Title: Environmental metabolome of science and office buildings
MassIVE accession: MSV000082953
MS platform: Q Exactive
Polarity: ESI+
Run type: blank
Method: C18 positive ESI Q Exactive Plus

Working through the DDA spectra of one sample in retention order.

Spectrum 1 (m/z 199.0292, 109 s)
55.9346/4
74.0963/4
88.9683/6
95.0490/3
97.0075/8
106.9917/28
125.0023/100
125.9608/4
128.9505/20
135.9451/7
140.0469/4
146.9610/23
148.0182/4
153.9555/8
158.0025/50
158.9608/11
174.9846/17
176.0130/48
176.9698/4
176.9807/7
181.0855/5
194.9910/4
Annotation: Not annotated.

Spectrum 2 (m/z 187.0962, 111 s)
67.0542/13 = C5H7+ (C4H8O4 lost)
71.0492/8 = C4H7O+ (C5H8O3 lost)
79.0541/13 = C6H7+ (C3H8O4 lost)
81.0698/50 = C6H9+ (C3H6O4 lost)
83.0853/13 = C6H11+ (C3H4O4 lost)
84.9597/11
85.0648/12 = C5H9O+ (C4H6O3 lost)
88.0214/31
95.0854/33 = C7H11+ (C2H4O4 lost)
99.0439/9 = C5H7O2+ (C4H8O2 lost)
109.0645/8 = C7H9O+ (C2H6O3 lost)
109.1011/9 = C8H13+ (CH2O4 lost)
113.0231/17 = C5H5O3+ (C4H10O lost)
123.0802/100 = C8H11O+ (CH2O2 + H2O lost)
123.1166/29
127.0386/14 = C6H7O3+ (C3H8O lost)
127.0752/8 = C7H11O2+ (C2H4O2 lost)
133.1013/9
141.0909/28 = C8H13O2+ (CH2O2 lost)
151.0752/28 = C9H11O2+ (2 H2O lost)
169.0857/21 = C9H13O3+ (H2O lost)
187.0958/27 = C9H15O4+ precursor
Annotation: Composition C9H15O4+; not identified further.

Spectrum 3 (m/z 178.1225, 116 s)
55.0181/6 = C3H3O+ (C8H13N lost)
58.0653/15 = C3H8N+ (C8H8O lost)
73.0284/9
88.0213/3
89.0595/1
91.0540/7 = C7H7+ (C4H9NO lost)
95.0490/2 = C6H7O+ (C5H9N lost)
105.0698/3 = C8H9+ (C3H7NO lost)
118.0862/2
119.0490/36 = C8H7O+ (C3H9N lost)
119.0854/1 = C9H11+ (C2H5NO lost)
120.0523/2
123.0439/1
133.0647/4 = C9H9O+ (C2H7N lost)
133.1013/2 = C10H13+ (CH3NO lost)
137.0595/2
137.0959/1
137.9867/2
147.0438/19
155.9746/6
161.0595/12
178.1223/100 = C11H16NO+ precursor
Annotation: Composition C11H16NO+; not identified further.
Candidates for C11H16NO [M]+, with the chance of each: 0.33 trimethyl(phenacyl)azanium, C[N+](C)(C)CC(=O)c1ccccc1 | 0.67 other

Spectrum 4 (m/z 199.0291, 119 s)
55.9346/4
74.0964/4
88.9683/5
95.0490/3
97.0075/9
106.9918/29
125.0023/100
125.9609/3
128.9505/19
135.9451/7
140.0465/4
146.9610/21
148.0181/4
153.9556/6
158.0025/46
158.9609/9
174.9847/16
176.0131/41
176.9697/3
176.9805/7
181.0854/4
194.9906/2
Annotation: Not annotated.

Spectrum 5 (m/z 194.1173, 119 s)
58.0653/12 = C3H8N+ (C8H8O2 lost)
59.0493/2 = C3H7O+ (C8H9NO lost)
87.0436/2 = C4H7O2+ (C7H9N lost)
89.0595/24
93.0697/2 = C7H9+ (C4H7NO2 lost)
107.0490/2 = C7H7O+ (C4H9NO lost)
107.0701/2
111.9681/5
125.0596/4 = C7H9O2+ (C4H7N lost)
129.9785/4
130.0167/2
133.0857/5
135.0438/35 = C8H7O2+ (C3H9N lost)
135.0797/2 = C9H11O+ (C2H5NO lost)
135.1165/2 = C10H15+ (CHNO2 lost)
138.0659/17
141.9703/4
149.0593/2 = C9H9O2+ (C2H7N lost)
153.0543/5
170.9725/8
177.0544/2
194.1172/100 = C11H16NO2+ precursor
Annotation: Composition C11H16NO2+; not identified further.
Candidates for C11H16NO2 [M]+, with the chance of each: 0.15 (4-carboxyphenyl)methyl-trimethylazanium, C[N+](C)(C)Cc1ccc(C(=O)O)cc1 | 0.85 other

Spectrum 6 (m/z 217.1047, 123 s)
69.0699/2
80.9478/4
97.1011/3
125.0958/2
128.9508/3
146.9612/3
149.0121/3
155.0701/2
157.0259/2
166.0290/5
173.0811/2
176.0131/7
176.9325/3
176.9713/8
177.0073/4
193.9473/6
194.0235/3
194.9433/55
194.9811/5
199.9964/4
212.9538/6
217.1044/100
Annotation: No confident match or formula.

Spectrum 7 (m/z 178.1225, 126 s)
55.0181/4 = C3H3O+ (C8H13N lost)
58.0653/14 = C3H8N+ (C8H8O lost)
73.0284/7
88.0215/3
89.0596/1
91.0541/6 = C7H7+ (C4H9NO lost)
95.0854/1
105.0334/1
105.0698/2 = C8H9+ (C3H7NO lost)
118.0862/1
119.0490/35 = C8H7O+ (C3H9N lost)
119.0853/1
120.0524/2
133.0645/4 = C9H9O+ (C2H7N lost)
133.1012/2 = C10H13+ (CH3NO lost)
137.0594/2
137.9867/2
147.0438/16
151.0753/1
155.9747/5
161.0595/10
178.1223/100 = C11H16NO+ precursor
Annotation: Composition C11H16NO+; not identified further.
Candidates for C11H16NO [M]+, with the chance of each: 0.33 trimethyl(phenacyl)azanium, C[N+](C)(C)CC(=O)c1ccccc1 | 0.67 other

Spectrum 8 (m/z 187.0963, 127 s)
67.0543/12 = C5H7+ (C4H8O4 lost)
71.0491/8 = C4H7O+ (C5H8O3 lost)
79.0541/9 = C6H7+ (C3H8O4 lost)
81.0698/44 = C6H9+ (C3H6O4 lost)
83.0854/12 = C6H11+ (C3H4O4 lost)
84.9596/8
88.0214/33
95.0853/41 = C7H11+ (C2H4O4 lost)
99.0440/9 = C5H7O2+ (C4H8O2 lost)
105.0699/10 = C8H9+ (CH6O4 lost)
109.1010/9 = C8H13+ (CH2O4 lost)
113.0231/15 = C5H5O3+ (C4H10O lost)
123.0802/100 = C8H11O+ (CH2O2 + H2O lost)
123.1166/27
127.0390/9 = C6H7O3+ (C3H8O lost)
127.0755/9 = C7H11O2+ (C2H4O2 lost)
133.1006/11
141.0908/30 = C8H13O2+ (CH2O2 lost)
151.0751/34 = C9H11O2+ (2 H2O lost)
164.0291/8
169.0856/23 = C9H13O3+ (H2O lost)
187.0962/28 = C9H15O4+ precursor
Annotation: Composition C9H15O4+; not identified further.

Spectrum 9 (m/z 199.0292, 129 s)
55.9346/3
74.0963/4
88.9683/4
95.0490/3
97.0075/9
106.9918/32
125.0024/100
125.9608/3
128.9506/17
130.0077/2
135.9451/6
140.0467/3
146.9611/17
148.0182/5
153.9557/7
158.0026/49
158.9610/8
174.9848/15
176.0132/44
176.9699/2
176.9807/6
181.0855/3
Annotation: Not annotated.

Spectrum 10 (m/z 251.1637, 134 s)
59.0493/100 = C3H7O+ (C12H16O2 lost)
73.0284/15 = C3H5O2+ (C12H18O lost)
80.9475/31
81.0697/33 = C6H9+ (C9H14O3 lost)
95.0855/12 = C7H11+ (C8H12O3 lost)
107.0848/12 = C8H11+ (C7H12O3 lost)
109.1013/10 = C8H13+ (C7H10O3 lost)
117.0906/25 = C6H13O2+ (C9H10O lost)
125.0593/10 = C7H9O2+ (C8H14O lost)
125.0957/10 = C8H13O+ (C7H10O2 lost)
133.1009/10 = C10H13+ (C5H10O3 lost)
135.0798/10 = C9H11O+ (C6H12O2 lost)
145.1009/11 = C11H13+ (C4H10O3 lost)
149.0232/11
151.1118/11 = C10H15O+ (C5H8O2 lost)
186.9647/29
209.9810/11
233.0791/13
233.1157/24
233.1521/26
233.1886/10
251.1631/42 = C15H23O3+ precursor
Annotation: Likely formula C15H22O3 ([M+H]+, ion C15H23O3+).

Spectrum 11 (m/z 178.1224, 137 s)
55.0181/4 = C3H3O+ (C8H13N lost)
58.0653/14 = C3H8N+ (C8H8O lost)
73.0283/7
81.0698/1
84.9595/1
88.0214/3
89.0595/1
91.0540/5 = C7H7+ (C4H9NO lost)
95.0490/1
105.0697/3 = C8H9+ (C3H7NO lost)
118.0861/2
119.0490/33 = C8H7O+ (C3H9N lost)
120.0523/2
133.0649/3 = C9H9O+ (C2H7N lost)
133.1009/2 = C10H13+ (CH3NO lost)
137.0594/1
137.0959/1
137.9865/2
147.0438/16
155.9747/5
161.0594/10
178.1223/100 = C11H16NO+ precursor
Annotation: Composition C11H16NO+; not identified further.
Candidates for C11H16NO [M]+, with the chance of each: 0.33 trimethyl(phenacyl)azanium, C[N+](C)(C)CC(=O)c1ccccc1 | 0.67 other

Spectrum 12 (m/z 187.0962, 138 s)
67.0543/10 = C5H7+ (C4H8O4 lost)
71.0491/6 = C4H7O+ (C5H8O3 lost)
79.0540/9 = C6H7+ (C3H8O4 lost)
81.0698/36 = C6H9+ (C3H6O4 lost)
83.0854/8 = C6H11+ (C3H4O4 lost)
84.9596/6
85.0646/8 = C5H9O+ (C4H6O3 lost)
88.0215/27
95.0854/35 = C7H11+ (C2H4O4 lost)
99.0804/6 = C6H11O+ (C3H4O3 lost)
105.0699/12 = C8H9+ (CH6O4 lost)
109.1011/7 = C8H13+ (CH2O4 lost)
113.0230/12 = C5H5O3+ (C4H10O lost)
123.0802/100 = C8H11O+ (CH2O2 + H2O lost)
123.1165/21
127.0389/7 = C6H7O3+ (C3H8O lost)
127.0753/8 = C7H11O2+ (C2H4O2 lost)
133.1007/8
141.0907/23 = C8H13O2+ (CH2O2 lost)
151.0751/32 = C9H11O2+ (2 H2O lost)
169.0855/17 = C9H13O3+ (H2O lost)
187.0964/27 = C9H15O4+ precursor
Annotation: Composition C9H15O4+; not identified further.

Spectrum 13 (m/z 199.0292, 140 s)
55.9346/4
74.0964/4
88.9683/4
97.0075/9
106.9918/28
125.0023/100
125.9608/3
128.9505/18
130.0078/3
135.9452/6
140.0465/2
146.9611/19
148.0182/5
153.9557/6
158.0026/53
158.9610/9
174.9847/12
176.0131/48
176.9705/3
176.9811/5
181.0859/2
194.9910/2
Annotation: Not annotated.

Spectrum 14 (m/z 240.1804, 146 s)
67.0543/7 = C5H7+ (C5H19NO5 lost)
71.0492/7 = C4H7O+ (C6H19NO4 lost)
81.0699/14 = C6H9+ (C4H17NO5 lost)
89.0596/100 = C4H9O2+ (C6H17NO3 lost)
95.0490/7 = C6H7O+ (C4H19NO4 lost)
95.0856/24 = C7H11+ (C3H15NO5 lost)
99.0441/9 = C5H7O2+ (C5H19NO3 lost)
105.0336/7
107.0852/8 = C8H11+ (C2H15NO5 lost)
109.1014/8 = C8H13+ (C2H13NO5 lost)
121.1013/6 = C9H13+ (CH13NO5 lost)
123.0801/8 = C8H11O+ (C2H15NO4 lost)
133.0858/40
181.0486/8
181.0852/16
194.9425/9
195.1224/52 = C8H19O5+ (C2H7N lost)
196.1331/22
199.9958/41
200.2007/18
205.1224/6
218.0065/28
Annotation: Likely formula C10H22O5 ([M+NH4]+, ion C10H26NO5+). Likely class: Organooxygen compounds.
Candidates for C10H22O5 [M+NH4]+, with the chance of each: 0.32 3,6,9,12-Tetraoxatetradecan-1-ol, CCOCCOCCOCCOCCO | 0.68 other

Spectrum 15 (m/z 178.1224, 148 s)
55.0181/4 = C3H3O+ (C8H13N lost)
58.0653/12 = C3H8N+ (C8H8O lost)
73.0283/6
88.0214/4
91.0540/6 = C7H7+ (C4H9NO lost)
95.0488/2 = C6H7O+ (C5H9N lost)
105.0332/1 = C7H5O+ (C4H11N lost)
105.0697/2 = C8H9+ (C3H7NO lost)
118.0861/1
119.0490/31 = C8H7O+ (C3H9N lost)
120.0523/2
123.0439/1
133.0648/4 = C9H9O+ (C2H7N lost)
133.1008/1 = C10H13+ (CH3NO lost)
137.0598/2
137.9868/3
147.0438/15
155.9748/5
155.9969/1
161.0594/10
161.0956/1
178.1223/100 = C11H16NO+ precursor
Annotation: Composition C11H16NO+; not identified further.
Candidates for C11H16NO [M]+, with the chance of each: 0.33 trimethyl(phenacyl)azanium, C[N+](C)(C)CC(=O)c1ccccc1 | 0.67 other

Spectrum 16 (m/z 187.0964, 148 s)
67.0543/9 = C5H7+ (C4H8O4 lost)
71.0492/7 = C4H7O+ (C5H8O3 lost)
79.0542/11 = C6H7+ (C3H8O4 lost)
81.0698/37 = C6H9+ (C3H6O4 lost)
83.0853/11 = C6H11+ (C3H4O4 lost)
84.9594/10
85.0647/7 = C5H9O+ (C4H6O3 lost)
88.0215/29
95.0854/31 = C7H11+ (C2H4O4 lost)
99.0440/7 = C5H7O2+ (C4H8O2 lost)
105.0697/11 = C8H9+ (CH6O4 lost)
113.0235/6 = C5H5O3+ (C4H10O lost)
123.0802/100 = C8H11O+ (CH2O2 + H2O lost)
123.1165/21
124.0838/7
127.0389/7 = C6H7O3+ (C3H8O lost)
127.0753/7 = C7H11O2+ (C2H4O2 lost)
133.1011/8
141.0909/29 = C8H13O2+ (CH2O2 lost)
151.0751/32 = C9H11O2+ (2 H2O lost)
169.0859/17 = C9H13O3+ (H2O lost)
187.0952/31 = C9H15O4+ precursor
Annotation: Likely formula C9H14O4 ([M+H]+, ion C9H15O4+).

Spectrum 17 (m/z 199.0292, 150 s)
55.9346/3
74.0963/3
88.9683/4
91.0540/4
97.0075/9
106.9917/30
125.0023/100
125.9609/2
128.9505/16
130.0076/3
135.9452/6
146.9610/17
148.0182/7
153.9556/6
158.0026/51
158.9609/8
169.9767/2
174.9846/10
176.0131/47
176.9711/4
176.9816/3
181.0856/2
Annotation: Unassigned.

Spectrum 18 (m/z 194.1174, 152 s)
58.0653/13 = C3H8N+ (C8H8O2 lost)
59.0493/3 = C3H7O+ (C8H9NO lost)
87.0440/3 = C4H7O2+ (C7H9N lost)
89.0595/21
93.0697/2 = C7H9+ (C4H7NO2 lost)
107.0490/3 = C7H7O+ (C4H9NO lost)
109.9584/2
111.9682/5
125.0595/3 = C7H9O2+ (C4H7N lost)
129.9787/3
133.0645/2 = C9H9O+ (C2H7NO lost)
133.0859/5
135.0438/34 = C8H7O2+ (C3H9N lost)
135.0800/3 = C9H11O+ (C2H5NO lost)
135.1166/2 = C10H15+ (CHNO2 lost)
138.0659/15
141.9696/3
149.0594/2 = C9H9O2+ (C2H7N lost)
149.0958/2 = C10H13O+ (CH3NO lost)
153.0545/6
170.9724/6
194.1172/100 = C11H16NO2+ precursor
Annotation: Composition C11H16NO2+; not identified further.
Candidates for C11H16NO2 [M]+, with the chance of each: 0.15 (4-carboxyphenyl)methyl-trimethylazanium, C[N+](C)(C)Cc1ccc(C(=O)O)cc1 | 0.85 other

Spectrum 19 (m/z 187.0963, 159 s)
67.0542/9 = C5H7+ (C4H8O4 lost)
79.0541/9 = C6H7+ (C3H8O4 lost)
81.0698/40 = C6H9+ (C3H6O4 lost)
83.0854/10 = C6H11+ (C3H4O4 lost)
84.9596/7
85.0647/6 = C5H9O+ (C4H6O3 lost)
88.0215/35
95.0854/33 = C7H11+ (C2H4O4 lost)
97.0648/6 = C6H9O+ (C3H6O3 lost)
105.0697/10 = C8H9+ (CH6O4 lost)
109.1010/5 = C8H13+ (CH2O4 lost)
113.0230/7 = C5H5O3+ (C4H10O lost)
123.0802/100 = C8H11O+ (CH2O2 + H2O lost)
123.1166/22
127.0387/8 = C6H7O3+ (C3H8O lost)
127.0751/6 = C7H11O2+ (C2H4O2 lost)
133.1013/9
141.0907/29 = C8H13O2+ (CH2O2 lost)
151.0751/28 = C9H11O2+ (2 H2O lost)
169.0856/22 = C9H13O3+ (H2O lost)
170.1171/6
187.0966/27 = C9H15O4+ precursor
Annotation: Likely formula C9H14O4 ([M+H]+, ion C9H15O4+).

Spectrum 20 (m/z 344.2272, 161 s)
87.0441/4 = C4H7O2+
89.0595/100 = C4H9O2+ (piece *CCOCCO)
90.0626/1
105.0333/16 = C7H5O+
106.0367/1
107.0699/4 = C4H11O3+ (piece *OCCOCCO)
133.0857/73 = C6H13O3+ (piece *CCOCCOCCO)
134.0891/2
163.0750/19 = C10H11O2+ (C4H23NO6 lost)
164.0788/6
177.1118/20 = C8H17O4+ (piece *CCOCCOCCOCCO)
221.1392/2
239.1478/2
283.1733/1
287.2787/1
327.2008/52 = C14H31O8+ (NH3 lost)
327.2380/2
328.2062/7
Annotation: heptaethylene glycol, OCCOCCOCCOCCOCCOCCOCCO; C14H30O8, [M+NH4]+. No standard was run. Likely class: Organooxygen compounds.
Candidates for C14H30O8 [M+NH4]+, with the chance of each: 0.95 heptaethylene glycol, OCCOCCOCCOCCOCCOCCOCCO | 0.05 other

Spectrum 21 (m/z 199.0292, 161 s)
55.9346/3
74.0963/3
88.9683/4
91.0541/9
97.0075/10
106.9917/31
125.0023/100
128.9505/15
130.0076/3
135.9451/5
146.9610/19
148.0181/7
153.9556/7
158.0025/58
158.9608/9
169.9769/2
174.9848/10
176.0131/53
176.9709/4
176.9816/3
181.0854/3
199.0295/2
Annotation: Not annotated.

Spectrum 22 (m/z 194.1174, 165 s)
58.0653/12 = C3H8N+ (C8H8O2 lost)
59.0493/3 = C3H7O+ (C8H9NO lost)
87.0439/2 = C4H7O2+ (C7H9N lost)
89.0596/24
107.0701/2
107.0854/2 = C8H11+ (C3H5NO2 lost)
111.0440/2 = C6H7O2+ (C5H9N lost)
111.9682/6
125.0594/4 = C7H9O2+ (C4H7N lost)
129.9787/4
133.0857/6
135.0438/35 = C8H7O2+ (C3H9N lost)
135.0797/3 = C9H11O+ (C2H5NO lost)
135.1167/2 = C10H15+ (CHNO2 lost)
136.0473/2
138.0659/16
141.9702/5
149.0591/2 = C9H9O2+ (C2H7N lost)
149.0957/2 = C10H13O+ (CH3NO lost)
153.0543/7
170.9728/7
194.1173/100 = C11H16NO2+ precursor
Annotation: Composition C11H16NO2+; not identified further.
Candidates, with the chance of each: 0.25 (4-carboxyphenyl)methyl-trimethylazanium, C[N+](C)(C)Cc1ccc(C(=O)O)cc1 as [M]+ | 0.19 (3-carboxyphenyl)methyl-trimethylazanium, C[N+](C)(C)Cc1cccc(C(=O)O)c1 as [M]+ | 0.06 1,3-Benzodioxolylbutanamine, CCC(N)Cc1ccc2c(c1)OCO2 as [M+H]+ | 0.50 other

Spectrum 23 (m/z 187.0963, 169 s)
67.0544/8 = C5H7+ (C4H8O4 lost)
79.0539/9 = C6H7+ (C3H8O4 lost)
81.0697/30 = C6H9+ (C3H6O4 lost)
83.0854/11 = C6H11+ (C3H4O4 lost)
84.9597/9
85.0646/7 = C5H9O+ (C4H6O3 lost)
88.0214/29
95.0854/27 = C7H11+ (C2H4O4 lost)
105.0697/8 = C8H9+ (CH6O4 lost)
107.0856/8 = C8H11+ (CH4O4 lost)
109.1007/7 = C8H13+ (CH2O4 lost)
123.0802/100 = C8H11O+ (CH2O2 + H2O lost)
123.1166/18
125.0959/8 = C8H13O+ (CH2O3 lost)
127.0751/7 = C7H11O2+ (C2H4O2 lost)
133.1015/8
141.0908/25 = C8H13O2+ (CH2O2 lost)
151.0751/25 = C9H11O2+ (2 H2O lost)
164.0293/7
169.0856/17 = C9H13O3+ (H2O lost)
170.1173/25
187.0966/24 = C9H15O4+ precursor
Annotation: Composition C9H15O4+; not identified further.

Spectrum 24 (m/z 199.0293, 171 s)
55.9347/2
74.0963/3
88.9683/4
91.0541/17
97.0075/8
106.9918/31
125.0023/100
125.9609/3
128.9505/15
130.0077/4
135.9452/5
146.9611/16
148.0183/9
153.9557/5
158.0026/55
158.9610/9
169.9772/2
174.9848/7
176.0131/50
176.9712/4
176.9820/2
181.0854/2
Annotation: Not annotated.

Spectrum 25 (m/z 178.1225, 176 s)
55.0181/4 = C3H3O+ (C8H13N lost)
58.0653/13 = C3H8N+ (C8H8O lost)
59.0732/1
73.0284/5
88.0214/3
91.0541/5 = C7H7+ (C4H9NO lost)
105.0698/2 = C8H9+ (C3H7NO lost)
118.0858/2
119.0490/32 = C8H7O+ (C3H9N lost)
120.0523/2
133.0648/2 = C9H9O+ (C2H7N lost)
133.1010/1 = C10H13+ (CH3NO lost)
136.0752/1
137.0595/2
137.9864/1
138.0547/1
147.0439/13
155.9746/3
155.9974/1
161.0596/8
161.0958/1 = C11H13O+ (NH3 lost)
178.1223/100 = C11H16NO+ precursor
Annotation: Composition C11H16NO+; not identified further.
Candidates for C11H16NO [M]+, with the chance of each: 0.19 trimethyl(phenacyl)azanium, C[N+](C)(C)CC(=O)c1ccccc1 | 0.06 (2-formylphenyl)methyl-trimethylazanium, C[N+](C)(C)Cc1ccccc1C=O | 0.75 other
